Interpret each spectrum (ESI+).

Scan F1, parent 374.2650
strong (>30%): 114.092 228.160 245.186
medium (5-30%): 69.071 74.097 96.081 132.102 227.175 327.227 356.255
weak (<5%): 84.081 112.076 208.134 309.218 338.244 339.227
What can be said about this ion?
C18H36N3O5+; most likely C18H35N3O5 as [M+H]+. No structure assigned. Estimated probability 0.99. Eluted at 2.1 min.
Annotated peaks: 356.255: C18H34N3O4+ | 245.186: C12H25N2O3+ | 228.160: C12H22NO3+ | 227.175: C12H23N2O2+ | 132.102: C6H14NO2+ | 114.092: C6H12NO+ | 112.076: C6H10NO+ | 96.081: C6H10N+ | 74.097: C4H12N+ | 69.071: C5H9+

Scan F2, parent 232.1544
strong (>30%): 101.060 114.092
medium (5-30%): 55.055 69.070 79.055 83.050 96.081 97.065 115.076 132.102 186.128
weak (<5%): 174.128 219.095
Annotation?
The ion is C11H22NO4+. Estimated probability 1.00. Eluted at 2.1 min.
Annotated peaks: 132.102: C6H14NO2+ | 115.076: C6H11O2+ | 114.092: C6H12NO+ | 101.060: C5H9O2+ | 97.065: C6H9O+ | 96.081: C6H10N+ | 83.050: C5H7O+ | 79.055: C6H7+ | 69.070: C5H9+ | 55.055: C4H7+

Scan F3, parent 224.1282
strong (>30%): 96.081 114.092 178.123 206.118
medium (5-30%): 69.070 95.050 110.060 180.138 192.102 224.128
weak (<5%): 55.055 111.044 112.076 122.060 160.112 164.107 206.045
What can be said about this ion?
The ion is C12H18NO3+. Estimated probability 1.00. Eluted at 2.2 min.
Annotated peaks: 224.128: C12H18NO3+ precursor | 206.118: C12H16NO2+ | 192.102: C11H14NO2+ | 180.138: C11H18NO+ | 178.123: C11H16NO+ | 164.107: C10H14NO+ | 160.112: C11H14N+ | 122.060: C7H8NO+ | 114.092: C6H12NO+ | 110.060: C6H8NO+ | 96.081: C6H10N+ | 95.050: C6H7O+ | 69.070: C5H9+

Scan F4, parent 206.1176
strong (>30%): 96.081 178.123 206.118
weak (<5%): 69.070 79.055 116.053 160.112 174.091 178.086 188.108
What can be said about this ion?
The ion is C12H16NO2+. Estimated probability 0.99. Eluted at 2.2 min.
Annotated peaks: 206.118: C12H16NO2+ precursor | 188.108: C12H14NO+ | 178.123: C11H16NO+ | 174.091: C11H12NO+ | 96.081: C6H10N+ | 79.055: C6H7+ | 69.070: C5H9+

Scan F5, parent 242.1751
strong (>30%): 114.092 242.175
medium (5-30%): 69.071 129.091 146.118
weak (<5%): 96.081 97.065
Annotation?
The ion is C13H24NO3+. Estimated probability 0.99. Eluted at 2.2 min.
Annotated peaks: 242.175: C13H24NO3+ precursor | 146.118: C7H16NO2+ | 129.091: C7H13O2+ | 114.092: C6H12NO+ | 97.065: C6H9O+ | 96.081: C6H10N+ | 69.071: C5H9+

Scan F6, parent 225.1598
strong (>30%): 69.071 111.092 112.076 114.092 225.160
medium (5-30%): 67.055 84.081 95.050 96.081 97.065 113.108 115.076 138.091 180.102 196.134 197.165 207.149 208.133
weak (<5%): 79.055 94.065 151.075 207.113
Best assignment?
The ion is C12H21N2O2+. Estimated probability 0.98. Eluted at 2.3 min.
Annotated peaks: 225.160: C12H21N2O2+ precursor | 208.133: C12H18NO2+ | 207.149: C12H19N2O+ | 197.165: C11H21N2O+ | 196.134: C11H18NO2+ | 180.102: C10H14NO2+ | 151.075: C9H11O2+ | 138.091: C8H12NO+ | 115.076: C6H11O2+ | 114.092: C6H12NO+ | 113.108: C6H13N2+ | 112.076: C6H10NO+ | 111.092: C6H11N2+ | 97.065: C6H9O+ | 96.081: C6H10N+ | 95.050: C6H7O+ | 94.065: C6H8N+ | 84.081: C5H10N+ | 79.055: C6H7+ | 69.071: C5H9+ | 67.055: C5H7+

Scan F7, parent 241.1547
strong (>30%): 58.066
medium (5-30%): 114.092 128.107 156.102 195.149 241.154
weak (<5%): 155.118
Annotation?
The ion is C12H21N2O3+. Estimated probability 0.99. Eluted at 2.3 min.
Annotated peaks: 241.154: C12H21N2O3+ precursor | 195.149: C11H19N2O+ | 156.102: C8H14NO2+ | 155.118: C8H15N2O+ | 128.107: C7H14NO+ | 114.092: C6H12NO+ | 58.066: C3H8N+

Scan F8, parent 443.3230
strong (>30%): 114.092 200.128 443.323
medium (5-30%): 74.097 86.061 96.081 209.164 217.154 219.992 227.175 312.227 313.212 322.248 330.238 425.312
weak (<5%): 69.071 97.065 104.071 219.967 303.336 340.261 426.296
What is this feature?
C22H43N4O5+; most likely C22H42N4O5 as [M+H]+. No structure assigned. Estimated probability 0.98. Eluted at 2.3 min.
Annotated peaks: 443.323: C22H43N4O5+ precursor | 426.296: C22H40N3O5+ | 340.261: C18H34N3O3+ | 227.175: C12H23N2O2+ | 200.128: C10H18NO3+ | 114.092: C6H12NO+ | 104.071: C4H10NO2+ | 97.065: C6H9O+ | 96.081: C6H10N+ | 86.061: C4H8NO+ | 74.097: C4H12N+ | 69.071: C5H9+
Candidates for C22H42N4O5 [M+H]+, with the chance of each: NCCCCCC(=O)NCCCCCC(=O)NCCCCCC(=O)NCCCC(=O)O (in silico) (21%) | none of these (79%)

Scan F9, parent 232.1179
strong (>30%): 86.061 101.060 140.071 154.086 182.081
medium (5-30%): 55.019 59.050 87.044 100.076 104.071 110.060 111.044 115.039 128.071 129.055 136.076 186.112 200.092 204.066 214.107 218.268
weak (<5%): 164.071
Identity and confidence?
C10H18NO5+; most likely C10H17NO5 as [M+H]+. No structure assigned. Estimated probability 0.99. Eluted at 2.3 min.
Annotated peaks: 214.107: C10H16NO4+ | 200.092: C9H14NO4+ | 186.112: C9H16NO3+ | 182.081: C9H12NO3+ | 164.071: C9H10NO2+ | 154.086: C8H12NO2+ | 140.071: C7H10NO2+ | 136.076: C8H10NO+ | 129.055: C6H9O3+ | 128.071: C6H10NO2+ | 115.039: C5H7O3+ | 111.044: C6H7O2+ | 110.060: C6H8NO+ | 104.071: C4H10NO2+ | 101.060: C5H9O2+ | 100.076: C5H10NO+ | 87.044: C4H7O2+ | 86.061: C4H8NO+ | 59.050: C3H7O+ | 55.019: C3H3O+

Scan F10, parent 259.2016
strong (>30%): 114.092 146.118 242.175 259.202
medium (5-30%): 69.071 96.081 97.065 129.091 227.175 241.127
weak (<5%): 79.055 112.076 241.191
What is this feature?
C13H27N2O3+; most likely C13H26N2O3 as [M+H]+. No structure assigned. Estimated probability 0.99. Eluted at 2.3 min.
Annotated peaks: 259.202: C13H27N2O3+ precursor | 242.175: C13H24NO3+ | 227.175: C12H23N2O2+ | 146.118: C7H16NO2+ | 129.091: C7H13O2+ | 114.092: C6H12NO+ | 97.065: C6H9O+ | 96.081: C6H10N+ | 79.055: C6H7+ | 69.071: C5H9+
Candidates for C13H26N2O3 [M+H]+, with the chance of each: methyl 6-(6-aminohexanoylamino)hexanoate, COC(=O)CCCCCNC(=O)CCCCCN (in silico) (14%) | none of these (86%)

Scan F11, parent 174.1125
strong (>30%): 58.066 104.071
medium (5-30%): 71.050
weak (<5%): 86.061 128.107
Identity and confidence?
C8H16NO3+; most likely C8H15NO3 as [M+H]+. No structure assigned. Estimated probability 0.99. Eluted at 2.3 min.
Annotated peaks: 128.107: C7H14NO+ | 104.071: C4H10NO2+ | 71.050: C4H7O+ | 58.066: C3H8N+

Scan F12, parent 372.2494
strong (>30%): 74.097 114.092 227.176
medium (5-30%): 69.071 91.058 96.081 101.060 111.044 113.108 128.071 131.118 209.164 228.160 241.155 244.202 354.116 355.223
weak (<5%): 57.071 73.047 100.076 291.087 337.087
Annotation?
C18H34N3O5+; most likely C18H33N3O5 as [M+H]+. No structure assigned. Estimated probability 0.81. Eluted at 2.4 min.
Annotated peaks: 244.202: C12H26N3O2+ | 241.155: C12H21N2O3+ | 228.160: C12H22NO3+ | 227.176: C12H23N2O2+ | 131.118: C6H15N2O+ | 128.071: C6H10NO2+ | 114.092: C6H12NO+ | 113.108: C6H13N2+ | 111.044: C6H7O2+ | 101.060: C5H9O2+ | 100.076: C5H10NO+ | 96.081: C6H10N+ | 74.097: C4H12N+ | 69.071: C5H9+ | 57.071: C4H9+

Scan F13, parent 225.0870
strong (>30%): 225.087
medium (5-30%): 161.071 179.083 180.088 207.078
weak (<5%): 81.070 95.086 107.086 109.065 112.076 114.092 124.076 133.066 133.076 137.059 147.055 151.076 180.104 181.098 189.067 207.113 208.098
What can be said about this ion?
The ion is C10H13N2O4+. Estimated probability 0.99. Eluted at 2.4 min.
Annotated peaks: 225.087: C10H13N2O4+ precursor | 207.078: C10H11N2O3+ | 189.067: C10H9N2O2+ | 181.098: C9H13N2O2+ | 179.083: C9H11N2O2+ | 161.071: C9H9N2O+ | 151.076: C9H11O2+ | 147.055: C8H7N2O+ | 137.059: C8H9O2+ | 133.076: C8H9N2+ | 133.066: C9H9O+ | 124.076: C7H10NO+ | 112.076: C6H10NO+ | 109.065: C7H9O+ | 107.086: C8H11+ | 95.086: C7H11+ | 81.070: C6H9+
Candidates for C10H12N2O4 [M+H]+, with the chance of each: 3-[5-(2-carboxyethyl)pyrazin-2-yl]propanoic acid, O=C(O)CCc1cnc(CCC(=O)O)cn1 (21%) | none of these (79%)

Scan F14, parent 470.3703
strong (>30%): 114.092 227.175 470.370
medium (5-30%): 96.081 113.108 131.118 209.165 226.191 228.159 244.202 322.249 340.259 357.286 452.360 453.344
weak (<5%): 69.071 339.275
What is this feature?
The ion is C24H48N5O4+. Class: Carboxylic acids and derivatives. Estimated probability 0.99. Eluted at 2.5 min.
Annotated peaks: 470.370: C24H48N5O4+ precursor | 453.344: C24H45N4O4+ | 452.360: C24H46N5O3+ | 244.202: C12H26N3O2+ | 228.159: C12H22NO3+ | 227.175: C12H23N2O2+ | 226.191: C12H24N3O+ | 209.165: C12H21N2O+ | 131.118: C6H15N2O+ | 114.092: C6H12NO+ | 113.108: C6H13N2+ | 96.081: C6H10N+ | 69.071: C5H9+

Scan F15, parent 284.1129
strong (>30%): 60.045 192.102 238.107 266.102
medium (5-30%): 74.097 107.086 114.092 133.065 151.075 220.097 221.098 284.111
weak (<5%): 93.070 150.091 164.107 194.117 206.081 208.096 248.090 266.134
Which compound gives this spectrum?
C13H18NO6+; most likely C13H17NO6 as [M+H]+. No structure assigned. Estimated probability 0.97. Eluted at 2.5 min.
Annotated peaks: 284.111: C13H18NO6+ precursor | 266.102: C13H16NO5+ | 220.097: C12H14NO3+ | 194.117: C11H16NO2+ | 192.102: C11H14NO2+ | 164.107: C10H14NO+ | 151.075: C9H11O2+ | 133.065: C9H9O+ | 114.092: C6H12NO+ | 107.086: C8H11+ | 93.070: C7H9+ | 74.097: C4H12N+ | 60.045: C2H6NO+

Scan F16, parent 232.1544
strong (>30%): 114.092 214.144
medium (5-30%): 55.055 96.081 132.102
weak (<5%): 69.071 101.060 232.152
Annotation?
The ion is C11H22NO4+. Estimated probability 1.00. Eluted at 2.5 min.
Annotated peaks: 214.144: C11H20NO3+ | 132.102: C6H14NO2+ | 114.092: C6H12NO+ | 101.060: C5H9O2+ | 96.081: C6H10N+ | 69.071: C5H9+ | 55.055: C4H7+

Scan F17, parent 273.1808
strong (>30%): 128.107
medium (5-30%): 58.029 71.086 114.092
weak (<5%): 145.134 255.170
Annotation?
C13H25N2O4+; most likely C13H24N2O4 as [M+H]+. No structure assigned. Estimated probability 0.78. Eluted at 2.5 min.
Annotated peaks: 255.170: C13H23N2O3+ | 145.134: C7H17N2O+ | 128.107: C7H14NO+ | 114.092: C6H12NO+ | 71.086: C5H11+ | 58.029: C2H4NO+
Candidates for C13H24N2O4 [M+H]+, with the chance of each: CNC(=O)CCCCCNC(=O)CCCCC(=O)O (in silico) (16%) | none of these (84%)

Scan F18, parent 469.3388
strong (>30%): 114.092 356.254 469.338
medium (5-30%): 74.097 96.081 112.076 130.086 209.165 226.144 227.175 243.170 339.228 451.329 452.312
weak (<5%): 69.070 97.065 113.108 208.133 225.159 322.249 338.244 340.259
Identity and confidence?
The ion is C24H45N4O5+. Estimated probability 0.99. Eluted at 2.6 min.
Annotated peaks: 469.338: C24H45N4O5+ precursor | 452.312: C24H42N3O5+ | 451.329: C24H43N4O4+ | 340.259: C18H34N3O3+ | 339.228: C18H31N2O4+ | 338.244: C18H32N3O3+ | 322.249: C18H32N3O2+ | 243.170: C12H23N2O3+ | 227.175: C12H23N2O2+ | 226.144: C12H20NO3+ | 225.159: C12H21N2O2+ | 209.165: C12H21N2O+ | 208.133: C12H18NO2+ | 130.086: C6H12NO2+ | 114.092: C6H12NO+ | 113.108: C6H13N2+ | 112.076: C6H10NO+ | 97.065: C6H9O+ | 96.081: C6H10N+ | 74.097: C4H12N+ | 69.070: C5H9+

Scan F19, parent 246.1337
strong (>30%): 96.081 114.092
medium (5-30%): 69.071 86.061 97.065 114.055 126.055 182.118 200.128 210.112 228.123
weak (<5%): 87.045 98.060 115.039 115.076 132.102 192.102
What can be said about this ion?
The ion is C11H20NO5+. Estimated probability 1.00. Eluted at 2.6 min.
Annotated peaks: 228.123: C11H18NO4+ | 210.112: C11H16NO3+ | 200.128: C10H18NO3+ | 182.118: C10H16NO2+ | 132.102: C6H14NO2+ | 126.055: C6H8NO2+ | 115.076: C6H11O2+ | 114.092: C6H12NO+ | 114.055: C5H8NO2+ | 97.065: C6H9O+ | 96.081: C6H10N+ | 87.045: C4H7O2+ | 86.061: C4H8NO+ | 69.071: C5H9+

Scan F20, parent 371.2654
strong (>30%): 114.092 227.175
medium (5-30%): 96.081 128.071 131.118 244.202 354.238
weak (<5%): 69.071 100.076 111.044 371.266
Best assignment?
C18H35N4O4+; most likely C18H34N4O4 as [M+H]+. No structure assigned. Estimated probability 0.97. Eluted at 2.6 min.
Annotated peaks: 371.266: C18H35N4O4+ precursor | 244.202: C12H26N3O2+ | 227.175: C12H23N2O2+ | 131.118: C6H15N2O+ | 128.071: C6H10NO2+ | 114.092: C6H12NO+ | 100.076: C5H10NO+ | 96.081: C6H10N+
Candidates for C18H34N4O4 [M+H]+, with the chance of each: NC(=O)CCCCCNC(=O)CCCCCNC(=O)CCCCC(N)=O (in silico) (22%) | none of these (78%)

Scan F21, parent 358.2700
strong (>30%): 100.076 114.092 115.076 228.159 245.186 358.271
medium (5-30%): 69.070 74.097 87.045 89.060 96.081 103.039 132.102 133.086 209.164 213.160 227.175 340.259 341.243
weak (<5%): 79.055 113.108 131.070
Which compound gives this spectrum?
C18H36N3O4+; most likely C18H35N3O4 as [M+H]+. No structure assigned. Estimated probability 0.97. Eluted at 2.6 min.
Annotated peaks: 358.271: C18H36N3O4+ precursor | 341.243: C18H33N2O4+ | 245.186: C12H25N2O3+ | 228.159: C12H22NO3+ | 227.175: C12H23N2O2+ | 213.160: C11H21N2O2+ | 132.102: C6H14NO2+ | 131.070: C6H11O3+ | 115.076: C6H11O2+ | 114.092: C6H12NO+ | 113.108: C6H13N2+ | 103.039: C4H7O3+ | 100.076: C5H10NO+ | 96.081: C6H10N+ | 87.045: C4H7O2+ | 74.097: C4H12N+ | 69.070: C5H9+
Candidates for C18H35N3O4 [M+H]+, with the chance of each: 6-[6-(6-aminohexanoylamino)hexanoylamino]hexanoic acid, NCCCCCC(=O)NCCCCCC(=O)NCCCCCC(=O)O (43%) | none of these (57%)

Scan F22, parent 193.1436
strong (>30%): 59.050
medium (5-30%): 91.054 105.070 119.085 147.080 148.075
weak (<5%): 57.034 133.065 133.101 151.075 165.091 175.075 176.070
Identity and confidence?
C9H21O4+; most likely C9H20O4 as [M+H]+. No structure assigned. Estimated probability 0.91. Eluted at 2.6 min.
Annotated peaks: 105.070: C8H9+ | 91.054: C7H7+ | 59.050: C3H7O+ | 57.034: C3H5O+
Candidates for C9H20O4 [M+H]+, with the chance of each: 2-[2-(2-hydroxypropoxy)propoxy]propan-1-ol, CC(O)COC(C)COC(C)CO (19%) | 1-[2-(2-hydroxypropoxy)propoxy]propan-2-ol, CC(O)COCC(C)OCC(C)O (10%) | 3-[3-(3-hydroxypropoxy)propoxy]propan-1-ol, OCCCOCCCOCCCO (7%) | none of these (64%)

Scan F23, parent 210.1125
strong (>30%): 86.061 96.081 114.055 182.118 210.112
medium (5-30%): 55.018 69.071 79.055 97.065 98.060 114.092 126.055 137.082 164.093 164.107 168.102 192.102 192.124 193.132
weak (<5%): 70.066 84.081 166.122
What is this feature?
The ion is C11H16NO3+. Estimated probability 1.00. Eluted at 2.6 min.
Annotated peaks: 210.112: C11H16NO3+ precursor | 192.102: C11H14NO2+ | 182.118: C10H16NO2+ | 168.102: C9H14NO2+ | 166.122: C10H16NO+ | 164.107: C10H14NO+ | 126.055: C6H8NO2+ | 114.092: C6H12NO+ | 114.055: C5H8NO2+ | 98.060: C5H8NO+ | 97.065: C6H9O+ | 96.081: C6H10N+ | 86.061: C4H8NO+ | 84.081: C5H10N+ | 79.055: C6H7+ | 70.066: C4H8N+ | 69.071: C5H9+ | 55.018: C3H3O+

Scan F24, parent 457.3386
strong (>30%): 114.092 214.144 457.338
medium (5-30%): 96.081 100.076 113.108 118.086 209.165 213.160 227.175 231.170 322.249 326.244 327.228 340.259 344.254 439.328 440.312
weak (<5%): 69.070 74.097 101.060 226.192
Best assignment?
C23H45N4O5+; most likely C23H44N4O5 as [M+H]+. No structure assigned. Estimated probability 0.99. Eluted at 2.6 min.
Annotated peaks: 457.338: C23H45N4O5+ precursor | 439.328: C23H43N4O4+ | 231.170: C11H23N2O3+ | 227.175: C12H23N2O2+ | 226.192: C12H24N3O+ | 214.144: C11H20NO3+ | 213.160: C11H21N2O2+ | 209.165: C12H21N2O+ | 118.086: C5H12NO2+ | 114.092: C6H12NO+ | 113.108: C6H13N2+ | 101.060: C5H9O2+ | 100.076: C5H10NO+ | 96.081: C6H10N+ | 74.097: C4H12N+ | 69.070: C5H9+

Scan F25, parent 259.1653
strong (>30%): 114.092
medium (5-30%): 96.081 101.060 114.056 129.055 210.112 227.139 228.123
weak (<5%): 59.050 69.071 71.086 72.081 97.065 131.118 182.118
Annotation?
C12H23N2O4+; most likely C12H22N2O4 as [M+H]+. No structure assigned. Class: Fatty Acyls. Estimated probability 0.93. Eluted at 2.6 min.
Annotated peaks: 228.123: C11H18NO4+ | 227.139: C11H19N2O3+ | 210.112: C11H16NO3+ | 131.118: C6H15N2O+ | 129.055: C6H9O3+ | 114.092: C6H12NO+ | 114.056: C5H8NO2+ | 101.060: C5H9O2+ | 96.081: C6H10N+ | 72.081: C4H10N+ | 59.050: C3H7O+

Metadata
Source given for the study: environmental samples
Instrument: Q Exactive
Method: LC-MS/MS positive mode, Q Exactive
Material: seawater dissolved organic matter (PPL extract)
Setting: CTD cast seawater
Project: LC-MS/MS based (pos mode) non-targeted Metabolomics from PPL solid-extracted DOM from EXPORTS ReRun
Keywords: dom, EXPORTS, Marine Metabolomics
